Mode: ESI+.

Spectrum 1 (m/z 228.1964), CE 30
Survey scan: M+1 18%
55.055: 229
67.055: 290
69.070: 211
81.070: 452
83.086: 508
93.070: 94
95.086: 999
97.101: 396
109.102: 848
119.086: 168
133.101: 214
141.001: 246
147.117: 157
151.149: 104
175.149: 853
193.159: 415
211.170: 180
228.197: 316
Composition C13H26NO2+; not identified further. It comes off at 25 s.
Assigned peaks: 55.055 C4H7+ loss of C9H19NO2; 67.055 C5H7+ loss of C8H19NO2; 69.070 C5H9+ loss of C8H17NO2; 81.070 C6H9+ loss of C7H17NO2; 83.086 C6H11+ loss of C7H15NO2; 93.070 C7H9+ loss of C6H17NO2; 95.086 C7H11+ loss of C6H15NO2; 97.101 C7H13+ loss of C6H13NO2; 109.102 C8H13+ loss of C5H13NO2; 119.086 C9H11+ loss of C4H15NO2; 133.101 C10H13+ loss of C3H13NO2; 147.117 C11H15+ loss of C2H11NO2; 151.149 C11H19+ loss of C2H7NO2; 175.149 C13H19+ loss of 2 H2O + NH3; 193.159 C13H21O+ loss of H2O + NH3; 211.170 C13H23O2+ loss of NH3; 228.197 precursor

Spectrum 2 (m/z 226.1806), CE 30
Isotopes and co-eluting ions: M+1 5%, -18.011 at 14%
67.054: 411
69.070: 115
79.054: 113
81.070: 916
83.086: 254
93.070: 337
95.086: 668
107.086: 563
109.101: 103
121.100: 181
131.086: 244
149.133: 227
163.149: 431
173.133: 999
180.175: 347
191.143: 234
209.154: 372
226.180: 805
Composition C13H24NO2+; not identified further. It comes off at 25 s.
Assigned peaks: 67.054 C5H7+ loss of C8H17NO2; 69.070 C5H9+ loss of C8H15NO2; 79.054 C6H7+ loss of C7H17NO2; 81.070 C6H9+ loss of C7H15NO2; 83.086 C6H11+ loss of C7H13NO2; 93.070 C7H9+ loss of C6H15NO2; 95.086 C7H11+ loss of C6H13NO2; 107.086 C8H11+ loss of C5H13NO2; 109.101 C8H13+ loss of C5H11NO2; 131.086 C10H11+ loss of C3H13NO2; 149.133 C11H17+ loss of C2H7NO2; 163.149 C12H19+ loss of CH5NO2; 173.133 C13H17+ loss of 2 H2O + NH3; 180.175 C12H22N+ loss of CH2O2; 191.143 C13H19O+ loss of H2O + NH3; 209.154 C13H21O2+ loss of NH3; 226.180 precursor

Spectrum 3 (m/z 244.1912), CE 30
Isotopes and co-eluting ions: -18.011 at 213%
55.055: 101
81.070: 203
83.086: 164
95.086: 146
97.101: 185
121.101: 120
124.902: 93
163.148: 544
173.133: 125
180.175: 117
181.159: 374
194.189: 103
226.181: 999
Likely formula C13H25NO3 ([M+H]+, ion C13H26NO3+). Likely class: Fatty Acyls. It comes off at 25 s.
Assigned peaks: 55.055 C4H7+ loss of C9H19NO3; 81.070 C6H9+ loss of C7H17NO3; 83.086 C6H11+ loss of C7H15NO3; 95.086 C7H11+ loss of C6H15NO3; 97.101 C7H13+ loss of C6H13NO3; 121.101 C9H13+ loss of C4H13NO3; 163.148 C12H19+ loss of CH7NO3; 173.133 C13H17+ loss of H9NO3; 180.175 C12H22N+ loss of CH2O2 + H2O; 181.159 C12H21O+ loss of CH5NO2; 226.181 C13H24NO2+ loss of H2O
Possible structures for C13H25NO3 [M+H]+ (probability): 12-formamidododecanoic acid, O=CNCCCCCCCCCCCC(=O)O (0.16); N-Undecanoylglycine, CCCCCCCCCCC(=O)NCC(=O)O (0.09); 13-amino-13-oxotridecanoic acid, NC(=O)CCCCCCCCCCCC(=O)O (in silico) (0.03); something else (0.72)

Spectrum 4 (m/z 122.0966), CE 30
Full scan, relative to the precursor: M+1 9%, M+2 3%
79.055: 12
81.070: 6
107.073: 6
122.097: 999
Composition C8H12N+; not identified further. It comes off at 29 s.
Assigned peaks: 79.055 C6H7+ loss of C2H5N; 81.070 C6H9+ loss of C2H3N; 107.073 C7H9N+•; 122.097 precursor

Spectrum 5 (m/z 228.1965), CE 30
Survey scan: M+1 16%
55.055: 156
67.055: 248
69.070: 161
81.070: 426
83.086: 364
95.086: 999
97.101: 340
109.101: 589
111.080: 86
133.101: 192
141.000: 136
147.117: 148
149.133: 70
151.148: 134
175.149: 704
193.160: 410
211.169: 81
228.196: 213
Composition C13H26NO2+; not identified further. Likely class: Fatty Acyls. It comes off at 28 s.
Assigned peaks: 55.055 C4H7+ loss of C9H19NO2; 67.055 C5H7+ loss of C8H19NO2; 69.070 C5H9+ loss of C8H17NO2; 81.070 C6H9+ loss of C7H17NO2; 83.086 C6H11+ loss of C7H15NO2; 95.086 C7H11+ loss of C6H15NO2; 97.101 C7H13+ loss of C6H13NO2; 109.101 C8H13+ loss of C5H13NO2; 111.080 C7H11O+ loss of C6H15NO; 133.101 C10H13+ loss of C3H13NO2; 147.117 C11H15+ loss of C2H11NO2; 149.133 C11H17+ loss of C2H9NO2; 151.148 C11H19+ loss of C2H7NO2; 175.149 C13H19+ loss of 2 H2O + NH3; 193.160 C13H21O+ loss of H2O + NH3; 211.169 C13H23O2+ loss of NH3; 228.196 precursor

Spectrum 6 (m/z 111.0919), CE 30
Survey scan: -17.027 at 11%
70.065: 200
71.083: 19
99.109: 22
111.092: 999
Composition C6H11N2+; not identified further. It comes off at 27 s.
Assigned peaks: 70.065 C4H8N+ loss of C2H3N; 111.092 precursor

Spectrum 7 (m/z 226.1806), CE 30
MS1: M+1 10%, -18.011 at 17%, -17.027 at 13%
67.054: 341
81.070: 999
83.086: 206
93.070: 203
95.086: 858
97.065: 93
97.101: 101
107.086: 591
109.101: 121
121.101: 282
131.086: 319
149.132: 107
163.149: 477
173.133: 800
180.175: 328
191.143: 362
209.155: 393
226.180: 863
Composition C13H24NO2+; not identified further. It comes off at 28 s.
Assigned peaks: 67.054 C5H7+ loss of C8H17NO2; 81.070 C6H9+ loss of C7H15NO2; 83.086 C6H11+ loss of C7H13NO2; 93.070 C7H9+ loss of C6H15NO2; 95.086 C7H11+ loss of C6H13NO2; 97.065 C6H9O+ loss of C7H15NO; 97.101 C7H13+ loss of C6H11NO2; 107.086 C8H11+ loss of C5H13NO2; 109.101 C8H13+ loss of C5H11NO2; 121.101 C9H13+ loss of C4H11NO2; 131.086 C10H11+ loss of C3H13NO2; 149.132 C11H17+ loss of C2H7NO2; 163.149 C12H19+ loss of CH5NO2; 173.133 C13H17+ loss of 2 H2O + NH3; 180.175 C12H22N+ loss of CH2O2; 191.143 C13H19O+ loss of H2O + NH3; 209.155 C13H21O2+ loss of NH3; 226.180 precursor

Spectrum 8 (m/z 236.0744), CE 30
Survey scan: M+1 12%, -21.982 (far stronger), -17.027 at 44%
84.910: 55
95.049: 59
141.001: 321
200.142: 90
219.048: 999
Composition C12H14NO2S+; not identified further. It comes off at 24 s.
Assigned peaks: 95.049 C6H7O+ loss of C6H7NOS; 141.001 C6H5O2S+ loss of C6H9N; 219.048 C12H11O2S+ loss of NH3

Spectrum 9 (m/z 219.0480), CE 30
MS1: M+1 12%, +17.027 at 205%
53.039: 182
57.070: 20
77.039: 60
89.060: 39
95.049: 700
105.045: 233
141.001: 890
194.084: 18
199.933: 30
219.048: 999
Likely formula C12H10O2S ([M+H]+, ion C12H11O2S+). It comes off at 28 s.
Assigned peaks: 53.039 C4H5+ loss of C8H6O2S; 77.039 C6H5+ loss of C6H6O2S; 95.049 C6H7O+ loss of C6H4OS; 141.001 C6H5O2S+ loss of C6H6; 219.048 precursor
Possible structures for C12H10O2S [M+H]+ (probability): Diphenylsulfone, O=S(=O)(c1ccccc1)c1ccccc1 (0.45); something else (0.55)

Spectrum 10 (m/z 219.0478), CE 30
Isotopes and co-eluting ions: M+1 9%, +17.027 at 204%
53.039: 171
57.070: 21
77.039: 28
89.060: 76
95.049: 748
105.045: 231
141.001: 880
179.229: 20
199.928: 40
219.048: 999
Likely formula C12H10O2S ([M+H]+, ion C12H11O2S+). It comes off at 25 s.
Assigned peaks: 53.039 C4H5+ loss of C8H6O2S; 95.049 C6H7O+ loss of C6H4OS; 141.001 C6H5O2S+ loss of C6H6; 219.048 precursor
Possible structures for C12H10O2S [M+H]+ (probability): Diphenylsulfone, O=S(=O)(c1ccccc1)c1ccccc1 (0.45); something else (0.55)

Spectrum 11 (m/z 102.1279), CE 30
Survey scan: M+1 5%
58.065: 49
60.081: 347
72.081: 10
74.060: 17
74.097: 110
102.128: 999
Composition C6H16N+; not identified further. Likely class: Organonitrogen compounds. It comes off at 26 s.
Assigned peaks: 58.065 C3H8N+ loss of C3H8; 60.081 C3H10N+ loss of C3H6; 74.097 C4H12N+ loss of C2H4; 102.128 precursor

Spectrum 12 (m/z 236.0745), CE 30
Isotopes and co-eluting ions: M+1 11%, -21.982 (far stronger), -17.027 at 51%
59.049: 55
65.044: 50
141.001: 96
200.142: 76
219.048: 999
Composition C12H14NO2S+; not identified further. It comes off at 30 s.
Assigned peaks: 59.049 C3H7O+ loss of C9H7NOS; 141.001 C6H5O2S+ loss of C6H9N; 219.048 C12H11O2S+ loss of NH3

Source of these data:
Species: Homo sapiens
Instrument: Thermo Q Exactive Plus Orbitrap
Sample metadata: time: time point 6; material: jejunum lumen supernatant; method: HILIC, positive mode; factor: Time point 6
Dataset: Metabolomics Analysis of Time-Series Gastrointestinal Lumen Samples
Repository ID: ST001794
